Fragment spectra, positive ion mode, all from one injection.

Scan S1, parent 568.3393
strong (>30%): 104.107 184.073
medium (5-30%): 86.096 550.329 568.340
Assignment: Lipid: LPC 22:6 (C30H50NO7P, [M+H]+). Double-bond position and branching are not determined.
Fragment ions: 86.096 C5H12N+; 104.107 C5H14NO+; 184.073 C5H15NO4P+; 550.329 C30H49NO6P+ (loss of H2O); 568.340 precursor

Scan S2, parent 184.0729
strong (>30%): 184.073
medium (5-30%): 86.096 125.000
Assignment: Composition C5H15NO4P+; not identified further. Possibly formed in the source.
Fragment ions: 86.096 C5H12N+ (loss of H3PO4); 125.000 C2H6O4P+ (loss of C3H9N); 184.073 precursor

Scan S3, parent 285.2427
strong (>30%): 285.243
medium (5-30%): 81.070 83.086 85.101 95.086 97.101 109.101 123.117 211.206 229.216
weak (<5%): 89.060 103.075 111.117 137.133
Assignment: Composition C17H33O3+; not identified further.
Fragment ions: 81.070 C6H9+; 83.086 C6H11+; 85.101 C6H13+; 95.086 C7H11+; 97.101 C7H13+; 103.075 C5H11O2+; 109.101 C8H13+; 111.117 C8H15+; 123.117 C9H15+; 137.133 C10H17+; 211.206 C14H27O+ (loss of C3H6O2); 229.216 C14H29O2+ (loss of C3H4O); 285.243 precursor

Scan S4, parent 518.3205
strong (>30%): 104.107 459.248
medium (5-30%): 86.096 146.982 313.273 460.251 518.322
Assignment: C24H50NO7P, seen as [M+Na]+: LPC 16:0. Branching and the place of the chain on the backbone are not determined. Belongs to lysophosphatidylcholine. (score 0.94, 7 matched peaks).
Fragment ions: 86.096 C5H12N+; 104.107 C5H14NO+; 146.982 C2H5NaO4P+; 313.273 C19H37O3+; 459.248 C21H41NaO7P+ (loss of C3H9N); 518.322 precursor

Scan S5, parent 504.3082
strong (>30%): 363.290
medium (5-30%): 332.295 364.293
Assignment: Lipid: LPE 20:3 (C25H46NO7P, [M+H]+). The chain is known only by its carbons and double bonds.
Fragment ions: 332.295 C22H38NO+; 363.290 C23H39O3+

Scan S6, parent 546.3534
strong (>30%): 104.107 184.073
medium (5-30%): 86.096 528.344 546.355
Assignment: LPC 20:3, C28H52NO7P, [M+H]+; lysophosphatidylcholine by its class-specific fragments.
Fragment ions: 86.096 C5H12N+; 104.107 C5H14NO+; 184.073 C5H15NO4P+; 528.344 C28H51NO6P+ (loss of H2O); 546.355 precursor

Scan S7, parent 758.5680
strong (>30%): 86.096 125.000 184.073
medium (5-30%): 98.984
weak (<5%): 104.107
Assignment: Lipid: PC 34:2 (C42H80NO8P, [M+H]+). Sum composition; the individual chains are not resolved.
Fragment ions: 86.096 C5H12N+; 98.984 H4O4P+; 104.107 C5H14NO+; 125.000 C2H6O4P+; 184.073 C5H15NO4P+

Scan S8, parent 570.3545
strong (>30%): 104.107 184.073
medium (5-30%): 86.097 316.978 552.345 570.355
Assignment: Fragments are those of a lysophosphatidylcholine. Mass fits LPC 22:5, C30H52NO7P, as [M+H]+.
Fragment ions: 86.097 C5H12N+; 104.107 C5H14NO+; 184.073 C5H15NO4P+; 552.345 C30H51NO6P+ (loss of H2O); 570.355 precursor

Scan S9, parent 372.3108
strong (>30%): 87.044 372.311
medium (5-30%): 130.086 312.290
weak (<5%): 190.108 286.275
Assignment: Composition C21H42NO4+; not identified further.
Fragment ions: 87.044 C4H7O2+; 130.086 C6H12NO2+; 190.108 C8H16NO4+; 286.275 C17H36NO2+ (loss of C4H6O2); 312.290 C19H38NO2+ (loss of C2H4O2); 372.311 precursor

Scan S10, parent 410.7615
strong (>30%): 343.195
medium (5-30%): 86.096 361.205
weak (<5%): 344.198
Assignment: No confident match or formula.

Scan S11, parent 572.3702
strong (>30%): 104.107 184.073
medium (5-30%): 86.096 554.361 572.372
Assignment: Fragments are those of a lysophosphatidylcholine. Mass fits LPC 22:4, C30H54NO7P, as [M+H]+.
Fragment ions: 86.096 C5H12N+; 104.107 C5H14NO+; 184.073 C5H15NO4P+; 554.361 C30H53NO6P+ (loss of H2O); 572.372 precursor

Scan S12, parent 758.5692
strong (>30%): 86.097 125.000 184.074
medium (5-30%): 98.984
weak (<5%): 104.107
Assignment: Fragments are those of a phosphatidylcholine. Mass fits PC 34:2, C42H80NO8P, as [M+H]+. Only the total of carbons and double bonds is known.
Fragment ions: 86.097 C5H12N+; 98.984 H4O4P+; 104.107 C5H14NO+; 125.000 C2H6O4P+; 184.074 C5H15NO4P+

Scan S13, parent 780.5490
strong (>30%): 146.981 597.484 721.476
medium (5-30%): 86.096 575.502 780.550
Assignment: Likely formula C42H80NO8P ([M+Na]+, ion C42H80NNaO8P+). Class: Glycerophospholipids.
Fragment ions: 86.096 C5H12N+; 146.981 C2H5NaO4P+; 721.476 C39H71NaO8P+ (loss of C3H9N); 780.550 precursor

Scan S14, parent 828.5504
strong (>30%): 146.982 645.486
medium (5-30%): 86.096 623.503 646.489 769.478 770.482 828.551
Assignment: Likely formula C46H80NO8P ([M+Na]+, ion C46H80NNaO8P+).
Fragment ions: 86.096 C5H12N+; 146.982 C2H5NaO4P+; 769.478 C43H71NaO8P+ (loss of C3H9N); 828.551 precursor

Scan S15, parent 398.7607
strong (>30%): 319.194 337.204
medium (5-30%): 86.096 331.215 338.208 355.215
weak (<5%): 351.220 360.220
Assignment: No confident match or formula.

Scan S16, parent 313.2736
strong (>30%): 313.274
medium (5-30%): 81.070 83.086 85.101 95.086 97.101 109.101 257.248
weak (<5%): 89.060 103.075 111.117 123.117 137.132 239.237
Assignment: Composition C19H37O3+; not identified further.
Fragment ions: 81.070 C6H9+; 83.086 C6H11+; 85.101 C6H13+; 95.086 C7H11+; 97.101 C7H13+; 103.075 C5H11O2+; 109.101 C8H13+; 111.117 C8H15+; 123.117 C9H15+; 137.132 C10H17+; 239.237 C16H31O+ (loss of C3H6O2); 257.248 C16H33O2+ (loss of C3H4O); 313.274 precursor

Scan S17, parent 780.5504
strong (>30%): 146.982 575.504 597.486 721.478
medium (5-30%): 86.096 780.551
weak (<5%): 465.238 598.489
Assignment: Likely formula C42H80NO8P ([M+Na]+, ion C42H80NNaO8P+). Class: Glycerophospholipids.
Fragment ions: 86.096 C5H12N+; 146.982 C2H5NaO4P+; 465.238 C23H39NaO6P+; 721.478 C39H71NaO8P+ (loss of C3H9N); 780.551 precursor

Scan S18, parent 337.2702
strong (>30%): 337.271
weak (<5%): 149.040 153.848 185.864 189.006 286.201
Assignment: No annotation.

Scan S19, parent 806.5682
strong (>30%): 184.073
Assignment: Lipid PC 38:6 (C46H80NO8P, [M+H]+); chains and positions are not fixed.
Fragment ions: 184.073 C5H15NO4P+

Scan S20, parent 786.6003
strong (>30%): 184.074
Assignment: Composition C44H85NO8P+; not identified further. Class: Glycerophospholipids.
Fragment ions: 184.074 C5H15NO4P+

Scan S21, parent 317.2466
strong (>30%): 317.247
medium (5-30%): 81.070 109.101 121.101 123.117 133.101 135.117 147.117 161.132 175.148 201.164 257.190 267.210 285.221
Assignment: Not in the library, but it fragments like FA 20:5 ethyl ester offset by -14.0157 = -CH2. Likely C21H32O2, observed as [M+H]+. Probably one CH2 fewer (demethylated form or lower homolog); the site is not known. The link is tentative.
Fragment ions: 81.070 C6H9+; 109.101 C8H13+; 121.101 C9H13+; 123.117 C9H15+; 133.101 C10H13+; 135.117 C10H15+; 147.117 C11H15+; 161.132 C12H17+; 175.148 C13H19+; 201.164 C15H21+; 257.190 C18H25O+ (loss of C3H8O); 267.210 C20H27+ (loss of CH6O2); 285.221 C20H29O+ (loss of CH4O); 317.247 precursor

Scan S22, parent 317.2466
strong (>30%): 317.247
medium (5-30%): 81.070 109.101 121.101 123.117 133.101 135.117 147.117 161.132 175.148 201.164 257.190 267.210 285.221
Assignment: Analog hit: FA 20:5 ethyl ester | [M+H]+ | delta -14.0157 | -CH2. Likely C21H32O2, observed as [M+H]+. Suggests one CH2 fewer (demethylated form or lower homolog). The scaffold is a hypothesis.
Fragment ions: 81.070 C6H9+; 109.101 C8H13+; 121.101 C9H13+; 123.117 C9H15+; 133.101 C10H13+; 135.117 C10H15+; 147.117 C11H15+; 161.132 C12H17+; 175.148 C13H19+; 201.164 C15H21+; 257.190 C18H25O+ (loss of C3H8O); 267.210 C20H27+ (loss of CH6O2); 285.221 C20H29O+ (loss of CH4O); 317.247 precursor

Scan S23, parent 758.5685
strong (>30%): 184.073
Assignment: Lipid PC 34:2 (C42H80NO8P, [M+H]+); chains and positions are not fixed.
Fragment ions: 184.073 C5H15NO4P+

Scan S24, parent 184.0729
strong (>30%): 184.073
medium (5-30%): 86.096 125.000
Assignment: Composition C5H15NO4P+; not identified further. Possibly formed in the source.
Fragment ions: 86.096 C5H12N+ (loss of H3PO4); 125.000 C2H6O4P+ (loss of C3H9N); 184.073 precursor

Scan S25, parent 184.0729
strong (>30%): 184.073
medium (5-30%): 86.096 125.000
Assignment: Composition C5H15NO4P+; not identified further. Possibly formed in the source.
Fragment ions: 86.096 C5H12N+ (loss of H3PO4); 125.000 C2H6O4P+ (loss of C3H9N); 184.073 precursor

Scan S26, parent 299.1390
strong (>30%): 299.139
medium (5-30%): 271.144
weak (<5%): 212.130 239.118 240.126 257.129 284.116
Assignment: Formula only (level 4): ion C17H19N2O3+; adduct uncertain.
Fragment ions: 212.130 C14H16N2+•; 239.118 C15H15N2O+ (loss of C2H4O2); 240.126 C15H16N2O+•; 257.129 C15H17N2O2+ (loss of C2H2O); 271.144 C16H19N2O2+ (loss of CO); 284.116 C16H16N2O3+•; 299.139 precursor

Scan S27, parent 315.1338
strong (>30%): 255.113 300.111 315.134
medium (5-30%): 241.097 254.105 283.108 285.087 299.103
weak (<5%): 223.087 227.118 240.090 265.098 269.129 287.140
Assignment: Likely formula C17H18N2O4 ([M+H]+, ion C17H19N2O4+).
Fragment ions: 223.087 C14H11N2O+ (loss of C3H8O3); 227.118 C14H15N2O+ (loss of C3H4O3); 241.097 C14H13N2O2+ (loss of C3H6O2); 254.105 C15H14N2O2+•; 255.113 C15H15N2O2+ (loss of C2H4O2); 265.098 C16H13N2O2+ (loss of CH6O2); 269.129 C16H17N2O2+ (loss of CH2O2); 283.108 C16H15N2O3+ (loss of CH4O); 285.087 C15H13N2O4+ (loss of C2H6); 287.140 C16H19N2O3+ (loss of CO); 299.103 C16H15N2O4+ (loss of CH4); 300.111 C16H16N2O4+•; 315.134 precursor

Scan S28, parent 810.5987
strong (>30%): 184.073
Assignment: Likely formula C46H84NO8P ([M+H]+, ion C46H85NO8P+). Class: Glycerophospholipids.
Fragment ions: 184.073 C5H15NO4P+

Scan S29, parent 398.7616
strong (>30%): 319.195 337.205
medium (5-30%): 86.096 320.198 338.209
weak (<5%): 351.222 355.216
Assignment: Not annotated.

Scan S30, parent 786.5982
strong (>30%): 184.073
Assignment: Composition C44H85NO8P+; not identified further. Class: Glycerophospholipids.
Fragment ions: 184.073 C5H15NO4P+

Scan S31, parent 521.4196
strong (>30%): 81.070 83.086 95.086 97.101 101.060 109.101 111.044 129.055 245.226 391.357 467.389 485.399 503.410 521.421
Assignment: Ion formula probably C32H57O5+.
Fragment ions: 81.070 C6H9+; 83.086 C6H11+; 95.086 C7H11+; 97.101 C7H13+; 101.060 C5H9O2+; 109.101 C8H13+; 111.044 C6H7O2+; 129.055 C6H9O3+; 245.226 C18H29+; 391.357 C26H47O2+; 467.389 C32H51O2+ (loss of 3 H2O); 485.399 C32H53O3+ (loss of 2 H2O); 503.410 C32H55O4+ (loss of H2O); 521.421 precursor

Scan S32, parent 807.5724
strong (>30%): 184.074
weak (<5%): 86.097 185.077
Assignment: Unknown.

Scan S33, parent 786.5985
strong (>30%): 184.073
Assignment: Composition C44H85NO8P+; not identified further. Class: Glycerophospholipids.
Fragment ions: 184.073 C5H15NO4P+
